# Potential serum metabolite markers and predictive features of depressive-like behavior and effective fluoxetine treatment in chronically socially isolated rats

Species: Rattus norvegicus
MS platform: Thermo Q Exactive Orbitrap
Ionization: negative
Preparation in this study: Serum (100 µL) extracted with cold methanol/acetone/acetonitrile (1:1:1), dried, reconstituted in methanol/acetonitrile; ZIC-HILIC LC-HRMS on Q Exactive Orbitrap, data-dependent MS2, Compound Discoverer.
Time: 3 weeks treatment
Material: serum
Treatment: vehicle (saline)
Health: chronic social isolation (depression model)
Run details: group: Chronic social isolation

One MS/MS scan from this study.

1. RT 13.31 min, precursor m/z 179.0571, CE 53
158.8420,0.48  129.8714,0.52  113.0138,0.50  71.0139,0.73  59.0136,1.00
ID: Ion formula C7H7N4O2-; adduct and structure open. Confidence 0.92.
Chance of each structure for C7H8N4O2 [M-H]-: (pyrazin-2-yliminomethylamino) acetate, CC(=O)ONC=Nc1cnccn1: 7%; (pyrimidin-5-yliminomethylamino) acetate, CC(=O)ONC=Nc1cncnc1: 5%; Theophylline, Cn1c(=O)c2[nH]cnc2n(C)c1=O: 4%; not listed: 84%
Assigned peaks: 71.0139 C3H3O2-; 59.0136 C2H3O2-
